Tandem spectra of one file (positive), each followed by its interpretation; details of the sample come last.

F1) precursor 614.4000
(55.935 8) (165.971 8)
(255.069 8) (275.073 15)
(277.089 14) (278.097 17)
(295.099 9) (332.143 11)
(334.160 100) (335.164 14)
Unassigned. RT = 7.9 min

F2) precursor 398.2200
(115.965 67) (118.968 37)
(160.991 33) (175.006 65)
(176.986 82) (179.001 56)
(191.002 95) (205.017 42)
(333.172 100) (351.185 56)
No confident match or formula. RT = 8.2 min

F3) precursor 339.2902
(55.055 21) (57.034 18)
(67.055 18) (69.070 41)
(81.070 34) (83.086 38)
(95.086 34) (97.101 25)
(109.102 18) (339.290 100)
Ion C21H39O3+, likely [M+H-H2O]+ of C21H40O4; structure open. Class: Glycerolipids. RT = 7.8 min.
Annotated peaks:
  339.290 C21H39O3+ precursor
  109.102 C8H13+
  97.101 C7H13+
  95.086 C7H11+
  83.086 C6H11+
  81.070 C6H9+
  69.070 C5H9+
  67.055 C5H7+
  57.034 C3H5O+
  55.055 C4H7+

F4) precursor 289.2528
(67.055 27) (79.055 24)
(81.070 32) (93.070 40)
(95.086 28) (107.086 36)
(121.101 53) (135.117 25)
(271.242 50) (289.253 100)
Ion formula C20H33O+; adduct and structure open. Class: Fatty Acyls. RT = 7.6 min.
Annotated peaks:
  289.253 C20H33O+ precursor
  271.242 C20H31+
  135.117 C10H15+
  121.101 C9H13+
  107.086 C8H11+
  95.086 C7H11+
  93.070 C7H9+
  81.070 C6H9+
  79.055 C6H7+
  67.055 C5H7+

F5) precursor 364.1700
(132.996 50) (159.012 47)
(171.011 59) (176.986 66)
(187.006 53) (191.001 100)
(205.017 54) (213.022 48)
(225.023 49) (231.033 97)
Unknown. RT = 7.8 min

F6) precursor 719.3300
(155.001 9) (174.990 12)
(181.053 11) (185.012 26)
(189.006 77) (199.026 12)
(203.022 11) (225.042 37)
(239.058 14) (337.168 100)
Unknown. RT = 7.9 min

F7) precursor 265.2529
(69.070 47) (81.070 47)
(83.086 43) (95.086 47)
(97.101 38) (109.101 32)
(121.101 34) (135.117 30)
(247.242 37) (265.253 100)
Lipid FA 18:1 (C18H34O2, [M+H-H2O]+), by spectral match. Class: fatty acid. RT = 8.3 min.
Annotated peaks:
  265.253 C18H33O+ precursor
  247.242 C18H31+
  135.117 C10H15+
  121.101 C9H13+
  109.101 C8H13+
  97.101 C7H13+
  95.086 C7H11+
  83.086 C6H11+
  81.070 C6H9+
  69.070 C5H9+

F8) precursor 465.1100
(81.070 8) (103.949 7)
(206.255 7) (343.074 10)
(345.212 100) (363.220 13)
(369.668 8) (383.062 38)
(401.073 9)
No annotation. RT = 7.6 min

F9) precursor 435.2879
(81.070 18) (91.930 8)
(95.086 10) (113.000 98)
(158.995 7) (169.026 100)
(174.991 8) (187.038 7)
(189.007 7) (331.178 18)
Ion C22H44O6P+, likely [M+H]+ of C22H43O6P; structure open. RT = 8.2 min.
Annotated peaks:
  187.038 C4H12O6P+
  169.026 C4H10O5P+
  113.000 CH6O4P+
  95.086 C7H11+
  81.070 C6H9+
Chance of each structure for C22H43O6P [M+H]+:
  CCCCCCCCC=CCCCCCCC=COCC(O)COP(=O)(O)OC (in silico): 15%
  other: 85%

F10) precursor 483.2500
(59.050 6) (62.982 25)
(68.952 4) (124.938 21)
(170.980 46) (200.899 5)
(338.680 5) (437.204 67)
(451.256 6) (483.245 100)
Not annotated. RT = 7.9 min

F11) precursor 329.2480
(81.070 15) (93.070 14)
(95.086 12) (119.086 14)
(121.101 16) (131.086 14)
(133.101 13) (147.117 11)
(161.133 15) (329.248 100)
Ion formula C22H33O2+; adduct and structure open. Class: Fatty Acyls. RT = 7.8 min.
Annotated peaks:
  329.248 C22H33O2+ precursor
  161.133 C12H17+
  147.117 C11H15+
  133.101 C10H13+
  131.086 C10H11+
  121.101 C9H13+
  119.086 C9H11+
  95.086 C7H11+
  93.070 C7H9+
  81.070 C6H9+

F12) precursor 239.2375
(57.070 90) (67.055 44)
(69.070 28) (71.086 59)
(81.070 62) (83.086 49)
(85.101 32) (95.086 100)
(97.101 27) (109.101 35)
Ion formula C16H31O+; adduct and structure open. Class: Fatty Acyls. RT = 7.6 min.
Annotated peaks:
  109.101 C8H13+
  97.101 C7H13+
  95.086 C7H11+
  85.101 C6H13+
  83.086 C6H11+
  81.070 C6H9+
  71.086 C5H11+
  69.070 C5H9+
  67.055 C5H7+
  57.070 C4H9+

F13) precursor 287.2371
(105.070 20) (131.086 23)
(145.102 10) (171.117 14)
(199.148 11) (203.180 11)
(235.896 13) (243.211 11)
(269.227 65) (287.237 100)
Ion formula C20H31O+; adduct and structure open. RT = 7.8 min.
Annotated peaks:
  287.237 C20H31O+ precursor
  269.227 C20H29+
  243.211 C18H27+
  203.180 C15H23+
  199.148 C15H19+
  171.117 C13H15+
  145.102 C11H13+
  131.086 C10H11+
  105.070 C8H9+

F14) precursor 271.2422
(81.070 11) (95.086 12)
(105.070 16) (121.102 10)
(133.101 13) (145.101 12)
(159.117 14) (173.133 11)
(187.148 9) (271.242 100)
Ion formula C20H31+; adduct and structure open. RT = 7.6 min.
Annotated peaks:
  271.242 C20H31+ precursor
  187.148 C14H19+
  173.133 C13H17+
  159.117 C12H15+
  145.101 C11H13+
  133.101 C10H13+
  121.102 C9H13+
  105.070 C8H9+
  95.086 C7H11+
  81.070 C6H9+

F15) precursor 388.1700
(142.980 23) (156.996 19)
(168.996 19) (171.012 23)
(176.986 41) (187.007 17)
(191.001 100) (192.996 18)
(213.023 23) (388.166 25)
Unknown. RT = 7.7 min

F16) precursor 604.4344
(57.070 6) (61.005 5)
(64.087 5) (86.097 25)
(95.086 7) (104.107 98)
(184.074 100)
Lipid: LPC 24:2 (C32H62NO7P, [M+H]+). RT = 7.9 min.
Annotated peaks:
  184.074 C5H15NO4P+
  104.107 C5H14NO+
  95.086 C7H11+
  86.097 C5H12N+
  57.070 C4H9+

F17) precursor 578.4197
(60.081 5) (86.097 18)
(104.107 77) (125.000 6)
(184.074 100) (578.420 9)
LPC 22:1, C30H60NO7P, [M+H]+; lysophosphatidylcholine by its class-specific fragments. RT = 7.6 min.
Annotated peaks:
  578.420 C30H61NO7P+ precursor
  184.074 C5H15NO4P+
  125.000 C2H6O4P+
  104.107 C5H14NO+
  86.097 C5H12N+
  60.081 C3H10N+

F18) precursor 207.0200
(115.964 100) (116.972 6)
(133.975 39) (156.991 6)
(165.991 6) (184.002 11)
Not annotated. RT = 8.2 min

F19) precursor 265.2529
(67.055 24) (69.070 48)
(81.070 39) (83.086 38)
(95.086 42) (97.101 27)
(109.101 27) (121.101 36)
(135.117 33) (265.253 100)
Ion formula C18H33O+; adduct and structure open. Class: Fatty Acyls. RT = 7.8 min.
Annotated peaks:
  265.253 C18H33O+ precursor
  135.117 C10H15+
  121.101 C9H13+
  109.101 C8H13+
  97.101 C7H13+
  95.086 C7H11+
  83.086 C6H11+
  81.070 C6H9+
  69.070 C5H9+
  67.055 C5H7+

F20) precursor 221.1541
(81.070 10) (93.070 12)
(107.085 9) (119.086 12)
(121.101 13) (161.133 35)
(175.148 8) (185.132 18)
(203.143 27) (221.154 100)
Ion formula C14H21O2+; adduct and structure open. RT = 7.8 min.
Annotated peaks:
  221.154 C14H21O2+ precursor
  203.143 C14H19O+
  185.132 C14H17+
  175.148 C13H19+
  161.133 C12H17+
  121.101 C9H13+
  119.086 C9H11+
  107.085 C8H11+
  93.070 C7H9+
  81.070 C6H9+

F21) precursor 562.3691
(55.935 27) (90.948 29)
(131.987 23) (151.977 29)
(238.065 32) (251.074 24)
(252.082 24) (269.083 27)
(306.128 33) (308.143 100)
No annotation. RT = 7.7 min

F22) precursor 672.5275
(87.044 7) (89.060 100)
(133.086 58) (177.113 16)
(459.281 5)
Ion C34H74NO11+, likely [M+NH4]+ of C34H70O11; structure open. Class: Organooxygen compounds. RT = 7.7 min.
Annotated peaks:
  459.281 C20H43O11+
  177.113 C8H17O4+
  133.086 C6H13O3+
  89.060 C4H9O2+
  87.044 C4H7O2+
Chance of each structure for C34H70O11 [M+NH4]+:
  CCCCCCCCCCCCCCOCCOCCOCCOCCOCCOCCOCCOCCOCCOCCO: 28%
  CCCCCCCCCCCCC(C)OCCOCCOCCOCCOCCOCCOCCOCCOCCOCCO (in silico): 5%
  other: 67%

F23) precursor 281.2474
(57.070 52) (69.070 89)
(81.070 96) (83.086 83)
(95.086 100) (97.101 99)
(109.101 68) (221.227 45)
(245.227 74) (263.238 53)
Ion formula C18H33O2+; adduct and structure open. Class: Fatty Acyls. RT = 7.9 min.
Annotated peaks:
  263.238 C18H31O+
  245.227 C18H29+
  221.227 C16H29+
  109.101 C8H13+
  97.101 C7H13+
  95.086 C7H11+
  83.086 C6H11+
  81.070 C6H9+
  69.070 C5H9+
  57.070 C4H9+

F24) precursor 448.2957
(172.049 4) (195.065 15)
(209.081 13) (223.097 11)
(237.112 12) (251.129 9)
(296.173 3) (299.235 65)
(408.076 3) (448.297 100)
Not annotated. RT = 7.7 min

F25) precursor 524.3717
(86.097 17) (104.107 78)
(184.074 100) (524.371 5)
Fragments are those of a lysophosphatidylcholine. Mass fits LPC 18:0, C26H54NO7P, as [M+H]+. RT = 8.1 min.
Annotated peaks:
  524.371 C26H55NO7P+ precursor
  184.074 C5H15NO4P+
  104.107 C5H14NO+
  86.097 C5H12N+

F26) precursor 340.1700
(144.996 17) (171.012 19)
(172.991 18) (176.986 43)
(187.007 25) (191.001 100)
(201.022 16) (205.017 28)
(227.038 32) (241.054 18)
No annotation. RT = 7.9 min

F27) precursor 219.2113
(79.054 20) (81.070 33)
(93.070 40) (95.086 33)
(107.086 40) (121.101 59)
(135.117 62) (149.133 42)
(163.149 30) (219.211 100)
Ion formula C16H27+; adduct and structure open. RT = 7.7 min.
Annotated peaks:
  219.211 C16H27+ precursor
  163.149 C12H19+
  149.133 C11H17+
  135.117 C10H15+
  121.101 C9H13+
  107.086 C8H11+
  95.086 C7H11+
  93.070 C7H9+
  81.070 C6H9+
  79.054 C6H7+

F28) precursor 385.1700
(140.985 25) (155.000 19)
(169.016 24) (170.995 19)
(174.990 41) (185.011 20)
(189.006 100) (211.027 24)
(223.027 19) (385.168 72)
Unknown. RT = 7.7 min

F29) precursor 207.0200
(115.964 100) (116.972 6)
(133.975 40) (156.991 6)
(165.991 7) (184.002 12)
Not annotated. RT = 7.7 min

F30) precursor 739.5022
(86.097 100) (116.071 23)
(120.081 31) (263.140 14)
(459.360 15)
Ion C42H67N4O7+, likely [M+H]+ of C42H66N4O7; structure open. Class: Carboxylic acids and derivatives. RT = 7.6 min.
Annotated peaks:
  459.360 C28H47N2O3+
  263.140 C14H19N2O3+
  120.081 C8H10N+
  116.071 C5H10NO2+
  86.097 C5H12N+
Chance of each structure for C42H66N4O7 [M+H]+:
  CCCCCC=CCC=CCCCCCCCC(=O)NC(C(=O)NC(C(=O)NC(Cc1ccccc1)C(=O)N1CCCC1C(=O)O)C(C)CC)C(C)O (in silico): 18%
  other: 82%

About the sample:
Source: Mus musculus
Instrument: Q Exactive
This injection: method: reverse phase C18, positive ESI, Q Exactive; extract: methanol-water (1:1); material: ileum
Title: ABX 3D Mouse Plates 1-16
